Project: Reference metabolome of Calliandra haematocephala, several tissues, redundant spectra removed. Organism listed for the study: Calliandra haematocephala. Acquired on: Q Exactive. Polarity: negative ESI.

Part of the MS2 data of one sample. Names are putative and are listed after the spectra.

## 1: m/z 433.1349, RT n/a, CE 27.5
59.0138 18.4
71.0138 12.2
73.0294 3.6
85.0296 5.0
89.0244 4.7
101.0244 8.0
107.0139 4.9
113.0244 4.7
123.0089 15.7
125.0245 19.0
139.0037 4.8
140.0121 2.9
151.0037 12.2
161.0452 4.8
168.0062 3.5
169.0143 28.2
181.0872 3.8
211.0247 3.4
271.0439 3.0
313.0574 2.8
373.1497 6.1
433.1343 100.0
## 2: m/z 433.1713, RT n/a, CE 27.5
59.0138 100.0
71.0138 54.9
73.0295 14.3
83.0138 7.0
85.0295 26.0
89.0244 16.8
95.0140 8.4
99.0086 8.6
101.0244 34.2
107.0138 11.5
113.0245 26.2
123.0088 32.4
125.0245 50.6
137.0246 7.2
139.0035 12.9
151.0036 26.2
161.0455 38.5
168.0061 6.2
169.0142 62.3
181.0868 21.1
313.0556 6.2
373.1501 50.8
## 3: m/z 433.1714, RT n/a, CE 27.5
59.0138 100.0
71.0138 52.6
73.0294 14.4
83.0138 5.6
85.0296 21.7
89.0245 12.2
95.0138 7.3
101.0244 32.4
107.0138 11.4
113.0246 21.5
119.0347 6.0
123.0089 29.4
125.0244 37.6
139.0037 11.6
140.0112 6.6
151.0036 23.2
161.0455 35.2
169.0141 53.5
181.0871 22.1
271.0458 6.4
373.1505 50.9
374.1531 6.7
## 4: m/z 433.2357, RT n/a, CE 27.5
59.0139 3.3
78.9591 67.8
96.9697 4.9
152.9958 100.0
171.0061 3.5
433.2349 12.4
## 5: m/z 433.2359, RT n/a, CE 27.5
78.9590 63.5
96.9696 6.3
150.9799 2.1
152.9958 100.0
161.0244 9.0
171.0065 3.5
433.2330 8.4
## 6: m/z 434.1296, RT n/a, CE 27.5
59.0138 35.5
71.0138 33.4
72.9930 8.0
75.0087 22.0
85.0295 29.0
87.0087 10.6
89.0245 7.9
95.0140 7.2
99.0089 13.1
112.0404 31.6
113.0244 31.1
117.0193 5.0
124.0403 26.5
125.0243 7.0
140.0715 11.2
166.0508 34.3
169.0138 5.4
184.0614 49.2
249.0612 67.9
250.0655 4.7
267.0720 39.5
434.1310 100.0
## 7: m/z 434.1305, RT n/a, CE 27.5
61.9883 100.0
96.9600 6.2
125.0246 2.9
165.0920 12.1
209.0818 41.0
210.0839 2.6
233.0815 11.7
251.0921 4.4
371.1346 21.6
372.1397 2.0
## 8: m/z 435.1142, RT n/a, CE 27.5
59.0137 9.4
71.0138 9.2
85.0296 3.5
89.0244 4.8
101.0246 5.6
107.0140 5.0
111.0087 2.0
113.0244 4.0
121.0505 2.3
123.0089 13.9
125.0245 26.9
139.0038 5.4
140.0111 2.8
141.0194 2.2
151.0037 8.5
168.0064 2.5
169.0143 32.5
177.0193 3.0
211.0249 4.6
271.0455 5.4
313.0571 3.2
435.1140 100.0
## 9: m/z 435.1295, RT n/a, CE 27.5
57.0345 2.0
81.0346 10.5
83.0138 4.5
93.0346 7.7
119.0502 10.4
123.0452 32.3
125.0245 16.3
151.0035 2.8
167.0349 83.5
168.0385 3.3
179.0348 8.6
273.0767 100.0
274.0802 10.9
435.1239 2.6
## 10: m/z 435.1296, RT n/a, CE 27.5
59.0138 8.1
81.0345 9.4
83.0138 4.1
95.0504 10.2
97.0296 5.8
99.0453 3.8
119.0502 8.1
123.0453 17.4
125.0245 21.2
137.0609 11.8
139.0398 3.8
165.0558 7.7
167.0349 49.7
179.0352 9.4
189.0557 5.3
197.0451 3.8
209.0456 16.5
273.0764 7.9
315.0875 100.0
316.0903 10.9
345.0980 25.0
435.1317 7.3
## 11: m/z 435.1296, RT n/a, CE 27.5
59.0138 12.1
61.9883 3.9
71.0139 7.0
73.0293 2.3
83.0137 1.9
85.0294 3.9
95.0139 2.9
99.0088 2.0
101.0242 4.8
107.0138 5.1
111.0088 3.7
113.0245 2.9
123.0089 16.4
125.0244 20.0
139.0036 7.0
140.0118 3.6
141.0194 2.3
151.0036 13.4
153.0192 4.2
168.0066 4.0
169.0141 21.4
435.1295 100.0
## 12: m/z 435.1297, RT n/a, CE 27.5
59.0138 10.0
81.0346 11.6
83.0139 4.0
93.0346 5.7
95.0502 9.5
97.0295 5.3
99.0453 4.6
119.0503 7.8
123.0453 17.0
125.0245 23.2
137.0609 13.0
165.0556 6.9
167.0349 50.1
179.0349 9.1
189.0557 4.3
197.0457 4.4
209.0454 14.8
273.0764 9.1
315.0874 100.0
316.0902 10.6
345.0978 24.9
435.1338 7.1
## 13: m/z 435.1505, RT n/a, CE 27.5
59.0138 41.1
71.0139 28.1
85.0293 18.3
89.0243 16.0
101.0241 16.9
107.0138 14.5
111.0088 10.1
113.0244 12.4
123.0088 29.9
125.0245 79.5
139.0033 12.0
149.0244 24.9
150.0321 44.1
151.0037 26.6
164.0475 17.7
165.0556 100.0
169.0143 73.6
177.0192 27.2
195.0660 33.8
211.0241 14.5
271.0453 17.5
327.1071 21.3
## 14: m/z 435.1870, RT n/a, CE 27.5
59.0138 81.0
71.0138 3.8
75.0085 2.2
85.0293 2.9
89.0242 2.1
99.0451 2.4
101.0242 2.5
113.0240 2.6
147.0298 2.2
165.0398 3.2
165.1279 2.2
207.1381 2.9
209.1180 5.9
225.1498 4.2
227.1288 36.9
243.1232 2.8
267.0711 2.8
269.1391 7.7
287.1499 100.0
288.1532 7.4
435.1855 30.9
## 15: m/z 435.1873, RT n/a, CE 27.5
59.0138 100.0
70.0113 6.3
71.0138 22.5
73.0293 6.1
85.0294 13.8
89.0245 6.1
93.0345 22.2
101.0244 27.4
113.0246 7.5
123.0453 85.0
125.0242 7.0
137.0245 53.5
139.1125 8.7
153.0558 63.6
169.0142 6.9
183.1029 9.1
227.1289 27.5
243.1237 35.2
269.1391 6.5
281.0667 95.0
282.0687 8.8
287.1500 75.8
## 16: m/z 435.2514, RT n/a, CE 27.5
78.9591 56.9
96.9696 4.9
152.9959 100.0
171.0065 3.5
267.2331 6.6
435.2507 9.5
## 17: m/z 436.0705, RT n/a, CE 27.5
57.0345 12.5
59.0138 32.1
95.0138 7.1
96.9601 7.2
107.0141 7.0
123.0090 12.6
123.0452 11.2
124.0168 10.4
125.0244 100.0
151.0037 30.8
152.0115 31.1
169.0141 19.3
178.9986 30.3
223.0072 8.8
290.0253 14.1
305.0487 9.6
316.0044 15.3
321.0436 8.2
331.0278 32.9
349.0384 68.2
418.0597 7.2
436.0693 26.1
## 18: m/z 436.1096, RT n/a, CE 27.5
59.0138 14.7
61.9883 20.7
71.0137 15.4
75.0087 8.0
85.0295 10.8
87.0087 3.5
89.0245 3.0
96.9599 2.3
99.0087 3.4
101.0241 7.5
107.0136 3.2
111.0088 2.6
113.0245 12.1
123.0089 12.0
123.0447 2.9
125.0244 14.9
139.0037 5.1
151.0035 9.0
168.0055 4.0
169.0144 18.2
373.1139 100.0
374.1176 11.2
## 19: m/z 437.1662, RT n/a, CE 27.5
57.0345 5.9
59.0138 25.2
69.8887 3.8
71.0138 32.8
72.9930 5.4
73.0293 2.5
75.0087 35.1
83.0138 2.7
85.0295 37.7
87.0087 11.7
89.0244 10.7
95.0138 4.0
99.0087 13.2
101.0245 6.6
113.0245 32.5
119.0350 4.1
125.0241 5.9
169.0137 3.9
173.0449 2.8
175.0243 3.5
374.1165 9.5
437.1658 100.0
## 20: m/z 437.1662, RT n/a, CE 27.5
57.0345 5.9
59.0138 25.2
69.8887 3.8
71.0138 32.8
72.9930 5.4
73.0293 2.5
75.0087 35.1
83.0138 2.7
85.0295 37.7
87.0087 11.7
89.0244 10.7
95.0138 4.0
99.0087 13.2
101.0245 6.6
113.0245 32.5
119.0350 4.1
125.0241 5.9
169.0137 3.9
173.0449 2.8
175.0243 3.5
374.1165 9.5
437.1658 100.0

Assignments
1 (433.1349): C18H25O12-; most likely C18H26O12 as [M-H]-. No structure assigned. (p = 1.00).
Peak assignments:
m/z 59.0138 C2H3O2-
m/z 71.0138 C3H3O2-
m/z 73.0294 C3H5O2-
m/z 85.0296 C4H5O2-
m/z 89.0244 C3H5O3-
m/z 101.0244 C4H5O3-
m/z 113.0244 C5H5O3-
m/z 125.0245 C6H5O3-
m/z 140.0121 C6H4O4-•
m/z 161.0452 C6H9O5-
m/z 168.0062 C7H4O5-•
m/z 169.0143 C7H5O5-
m/z 181.0872 C10H13O3-
m/z 211.0247 C9H7O6-
m/z 313.0574 C13H13O9-
m/z 433.1343 C18H25O12- precursor
2 (433.1713): Ion formula C19H29O11-; adduct and structure open.
Peak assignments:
m/z 59.0138 C2H3O2-
m/z 71.0138 C3H3O2-
m/z 73.0295 C3H5O2-
m/z 83.0138 C4H3O2-
m/z 85.0295 C4H5O2-
m/z 89.0244 C3H5O3-
m/z 95.0140 C5H3O2-
m/z 99.0086 C4H3O3-
m/z 101.0244 C4H5O3-
m/z 113.0245 C5H5O3-
m/z 125.0245 C6H5O3-
m/z 137.0246 C7H5O3-
m/z 161.0455 C6H9O5-
m/z 169.0142 C7H5O5-
m/z 181.0868 C10H13O3-
m/z 373.1501 C17H25O9- (loss of C2H4O2)
3 (433.1714): Ion formula C19H29O11-; adduct and structure open.
Peak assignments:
m/z 59.0138 C2H3O2-
m/z 71.0138 C3H3O2-
m/z 73.0294 C3H5O2-
m/z 83.0138 C4H3O2-
m/z 85.0296 C4H5O2-
m/z 89.0245 C3H5O3-
m/z 95.0138 C5H3O2-
m/z 101.0244 C4H5O3-
m/z 113.0246 C5H5O3-
m/z 119.0347 C4H7O4-
m/z 125.0244 C6H5O3-
m/z 161.0455 C6H9O5-
m/z 169.0141 C7H5O5-
m/z 181.0871 C10H13O3-
m/z 271.0458 C11H11O8-
m/z 373.1505 C17H25O9- (loss of C2H4O2)
4 (433.2357): C21H38O7P-; most likely C21H39O7P as [M-H]-. No structure assigned. Likely class: Glycerophospholipids. (p = 1.00).
Peak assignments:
m/z 78.9591 O3P-
m/z 96.9697 H2O4P-
m/z 152.9958 C3H6O5P-
m/z 433.2349 C21H38O7P- precursor
5 (433.2359): C21H38O7P-; most likely C21H39O7P as [M-H]-. No structure assigned. Likely class: Glycerophospholipids. (p = 1.00).
Peak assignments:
m/z 78.9590 O3P-
m/z 96.9696 H2O4P-
m/z 152.9958 C3H6O5P-
m/z 161.0244 C9H5O3-
m/z 433.2330 C21H38O7P- precursor
6 (434.1296): Ion formula C17H24NO12-; adduct and structure open.
Peak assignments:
m/z 59.0138 C2H3O2-
m/z 71.0138 C3H3O2-
m/z 72.9930 C2HO3-
m/z 75.0087 C2H3O3-
m/z 85.0295 C4H5O2-
m/z 87.0087 C3H3O3-
m/z 89.0245 C3H5O3-
m/z 95.0140 C5H3O2-
m/z 99.0089 C4H3O3-
m/z 112.0404 C5H6NO2-
m/z 113.0244 C5H5O3-
m/z 117.0193 C4H5O4-
m/z 124.0403 C6H6NO2-
m/z 125.0243 C6H5O3-
m/z 140.0715 C7H10NO2-
m/z 166.0508 C8H8NO3-
m/z 169.0138 C7H5O5-
m/z 184.0614 C8H10NO4-
m/z 249.0612 C9H13O8-
m/z 267.0720 C9H15O9-
m/z 434.1310 C17H24NO12- precursor
7 (434.1305): Best ion formula, uncertain: C17H24NO12-. (p = 0.63).
Peak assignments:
m/z 165.0920 C10H13O2-
m/z 209.0818 C11H13O4-
m/z 233.0815 C13H13O4-
m/z 251.0921 C13H15O5-
8 (435.1142): C17H23O13-; most likely C17H24O13 as [M-H]-. No structure assigned. (p = 0.99).
Ranked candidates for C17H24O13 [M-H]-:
13% O=C(OCC1OC(OCC(O)C(O)CO)C(O)C(O)C1O)c1cc(O)c(O)c(O)c1 (in silico)
3% O=C(OCC1OC(OC(CO)C(O)CO)C(O)C(O)C1O)c1cc(O)c(O)c(O)c1 (in silico)
84% other
Peak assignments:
m/z 59.0137 C2H3O2-
m/z 71.0138 C3H3O2-
m/z 85.0296 C4H5O2-
m/z 89.0244 C3H5O3-
m/z 101.0246 C4H5O3-
m/z 111.0087 C5H3O3-
m/z 113.0244 C5H5O3-
m/z 121.0505 C4H9O4-
m/z 125.0245 C6H5O3-
m/z 141.0194 C6H5O4-
m/z 169.0143 C7H5O5-
m/z 177.0193 C9H5O4-
m/z 211.0249 C9H7O6-
m/z 271.0455 C11H11O8-
m/z 313.0571 C13H13O9-
m/z 435.1140 C17H23O13- precursor
9 (435.1295): C21H24O10, seen as [M-H]-. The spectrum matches Phloridzin, O=C(CCc1ccc(O)cc1)c1c(O)cc(O)cc1OC1OC(CO)C(O)C(O)C1O (MSI level 2). Isomers are not excluded. Belongs to Phenylpropanoids and polyketides / Flavonoids.
Peak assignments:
m/z 81.0346 C5H5O-
m/z 83.0138 C4H3O2-
m/z 93.0346 C6H5O-
m/z 119.0502 C8H7O-
m/z 123.0452 C7H7O2-
m/z 125.0245 C6H5O3-
m/z 167.0349 C8H7O4-
m/z 179.0348 C9H7O4-
m/z 273.0767 C15H13O5-
10 (435.1296): [M-H]-, C21H24O10, O=C(CCc1ccc(O)cc1)c1c(O)cc(O)c(C2OC(CO)C(O)C(O)C2O)c1O, Nothofagin [level 2]. (Phenylpropanoids and polyketides > Linear 1,3-diarylpropanoids).
Peak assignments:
m/z 81.0345 C5H5O-
m/z 83.0138 C4H3O2-
m/z 95.0504 C6H7O-
m/z 97.0296 C5H5O2-
m/z 99.0453 C5H7O2-
m/z 119.0502 C8H7O- (*CCc1ccc(O)cc1)
m/z 123.0453 C7H7O2-
m/z 125.0245 C6H5O3-
m/z 137.0609 C8H9O2-
m/z 139.0398 C7H7O3-
m/z 165.0558 C9H9O3-
m/z 167.0349 C8H7O4-
m/z 179.0352 C9H7O4-
m/z 189.0557 C11H9O3-
m/z 197.0451 C9H9O5-
m/z 209.0456 C10H9O5-
m/z 273.0764 C15H13O5- (*c1c(O)cc(O)c(C(=O)CCc2ccc(O)cc2)c1O)
m/z 315.0875 C17H15O6-
m/z 345.0980 C18H17O7- (loss of C3H6O3)
m/z 435.1317 C21H23O10- precursor
11 (435.1296): Ion formula C21H23O10-; adduct and structure open. Likely class: Benzene and substituted derivatives.
Peak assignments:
m/z 59.0138 C2H3O2-
m/z 71.0139 C3H3O2-
m/z 73.0293 C3H5O2-
m/z 83.0137 C4H3O2-
m/z 85.0294 C4H5O2-
m/z 95.0139 C5H3O2-
m/z 99.0088 C4H3O3-
m/z 101.0242 C4H5O3-
m/z 111.0088 C5H3O3-
m/z 113.0245 C5H5O3-
m/z 125.0244 C6H5O3-
m/z 140.0118 C6H4O4-•
m/z 141.0194 C6H5O4-
m/z 153.0192 C7H5O4-
m/z 168.0066 C7H4O5-•
m/z 169.0141 C7H5O5-
m/z 435.1295 C21H23O10- precursor
12 (435.1297): Level 2: Nothofagin | C21H24O10 | [M-H]- | O=C(CCc1ccc(O)cc1)c1c(O)cc(O)c(C2OC(CO)C(O)C(O)C2O)c1O. Class: Linear 1,3-diarylpropanoids.
Peak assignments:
m/z 81.0346 C5H5O-
m/z 83.0139 C4H3O2-
m/z 93.0346 C6H5O- (*c1ccc(O)cc1)
m/z 95.0502 C6H7O-
m/z 97.0295 C5H5O2-
m/z 99.0453 C5H7O2-
m/z 119.0503 C8H7O- (*CCc1ccc(O)cc1)
m/z 123.0453 C7H7O2-
m/z 125.0245 C6H5O3-
m/z 137.0609 C8H9O2-
m/z 165.0556 C9H9O3-
m/z 167.0349 C8H7O4-
m/z 179.0349 C9H7O4-
m/z 189.0557 C11H9O3-
m/z 197.0457 C9H9O5-
m/z 209.0454 C10H9O5-
m/z 273.0764 C15H13O5- (*c1c(O)cc(O)c(C(=O)CCc2ccc(O)cc2)c1O)
m/z 315.0874 C17H15O6-
m/z 345.0978 C18H17O7- (loss of C3H6O3)
m/z 435.1338 C21H23O10- precursor
13 (435.1505): Ion formula C18H27O12-; adduct and structure open.
Peak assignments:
m/z 59.0138 C2H3O2-
m/z 71.0139 C3H3O2-
m/z 85.0293 C4H5O2-
m/z 89.0243 C3H5O3-
m/z 101.0241 C4H5O3-
m/z 111.0088 C5H3O3-
m/z 113.0244 C5H5O3-
m/z 125.0245 C6H5O3-
m/z 149.0244 C8H5O3-
m/z 150.0321 C8H6O3-•
m/z 164.0475 C9H8O3-•
m/z 165.0556 C9H9O3-
m/z 169.0143 C7H5O5-
m/z 177.0192 C9H5O4-
m/z 195.0660 C10H11O4-
14 (435.1870): C19H31O11-; most likely C19H32O11 as [M-H]-. No structure assigned. (p = 0.97).
Peak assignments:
m/z 59.0138 C2H3O2-
m/z 209.1180 C12H17O3-
m/z 225.1498 C13H21O3-
m/z 227.1288 C12H19O4-
m/z 269.1391 C14H21O5-
m/z 287.1499 C14H23O6-
m/z 435.1855 C19H31O11- precursor
15 (435.1873): Level 4: C19H31O11-.
Peak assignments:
m/z 59.0138 C2H3O2-
m/z 71.0138 C3H3O2-
m/z 73.0293 C3H5O2-
m/z 85.0294 C4H5O2-
m/z 89.0245 C3H5O3-
m/z 93.0345 C6H5O-
m/z 101.0244 C4H5O3-
m/z 113.0246 C5H5O3-
m/z 123.0453 C7H7O2-
m/z 125.0242 C6H5O3-
m/z 137.0245 C7H5O3-
m/z 139.1125 C9H15O-
m/z 153.0558 C8H9O3-
m/z 169.0142 C7H5O5-
m/z 183.1029 C10H15O3-
m/z 227.1289 C12H19O4-
m/z 243.1237 C12H19O5-
m/z 269.1391 C14H21O5-
m/z 287.1500 C14H23O6-
16 (435.2514): C21H41O7P, seen as [M-H]-: LPA 18:1. The chain is known only by its carbons and double bonds. Class: lysophosphatidic acid.
Peak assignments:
m/z 78.9591 O3P-
m/z 96.9696 H2O4P-
m/z 152.9959 C3H6O5P-
m/z 171.0065 C3H8O6P-
m/z 435.2507 C21H40O7P- precursor
17 (436.0705): C19H18NO9S- fits the precursor and fragments; [M-H]- of C19H19NO9S. Structure not assigned.
Peak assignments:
m/z 57.0345 C3H5O-
m/z 59.0138 C2H3O2-
m/z 95.0138 C5H3O2-
m/z 96.9601 HO4S-
m/z 123.0452 C7H7O2-
m/z 124.0168 C6H4O3-•
m/z 125.0244 C6H5O3-
m/z 152.0115 C7H4O4-•
m/z 169.0141 C7H5O5-
m/z 223.0072 C10H7O4S-
m/z 290.0253 C14H10O5S-•
m/z 305.0487 C15H13O5S-
m/z 316.0044 C15H8O6S-•
m/z 321.0436 C15H13O6S-
m/z 331.0278 C16H11O6S-
m/z 349.0384 C16H13O7S- (loss of C3H5NO2)
m/z 418.0597 C19H16NO8S- (loss of H2O)
m/z 436.0693 C19H18NO9S- precursor
18 (436.1096): Formula only (level 4): ion C16H22NO13-; adduct uncertain.
Peak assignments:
m/z 59.0138 C2H3O2-
m/z 71.0137 C3H3O2-
m/z 75.0087 C2H3O3-
m/z 85.0295 C4H5O2-
m/z 101.0241 C4H5O3-
m/z 113.0245 C5H5O3-
m/z 125.0244 C6H5O3-
m/z 169.0144 C7H5O5-
19 (437.1662): Ion formula C18H29O12-; adduct and structure open.
Peak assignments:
m/z 57.0345 C3H5O-
m/z 59.0138 C2H3O2-
m/z 71.0138 C3H3O2-
m/z 72.9930 C2HO3-
m/z 73.0293 C3H5O2-
m/z 75.0087 C2H3O3-
m/z 83.0138 C4H3O2-
m/z 85.0295 C4H5O2-
m/z 87.0087 C3H3O3-
m/z 89.0244 C3H5O3-
m/z 95.0138 C5H3O2-
m/z 99.0087 C4H3O3-
m/z 101.0245 C4H5O3-
m/z 113.0245 C5H5O3-
m/z 119.0350 C4H7O4-
m/z 125.0241 C6H5O3-
m/z 169.0137 C7H5O5-
m/z 173.0449 C7H9O5-
m/z 175.0243 C6H7O6-
m/z 437.1658 C18H29O12- precursor
20 (437.1662): Ion formula C18H29O12-; adduct and structure open.
Peak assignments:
m/z 57.0345 C3H5O-
m/z 59.0138 C2H3O2-
m/z 71.0138 C3H3O2-
m/z 72.9930 C2HO3-
m/z 73.0293 C3H5O2-
m/z 75.0087 C2H3O3-
m/z 83.0138 C4H3O2-
m/z 85.0295 C4H5O2-
m/z 87.0087 C3H3O3-
m/z 89.0244 C3H5O3-
m/z 95.0138 C5H3O2-
m/z 99.0087 C4H3O3-
m/z 101.0245 C4H5O3-
m/z 113.0245 C5H5O3-
m/z 119.0350 C4H7O4-
m/z 125.0241 C6H5O3-
m/z 169.0137 C7H5O5-
m/z 173.0449 C7H9O5-
m/z 175.0243 C6H7O6-
m/z 437.1658 C18H29O12- precursor
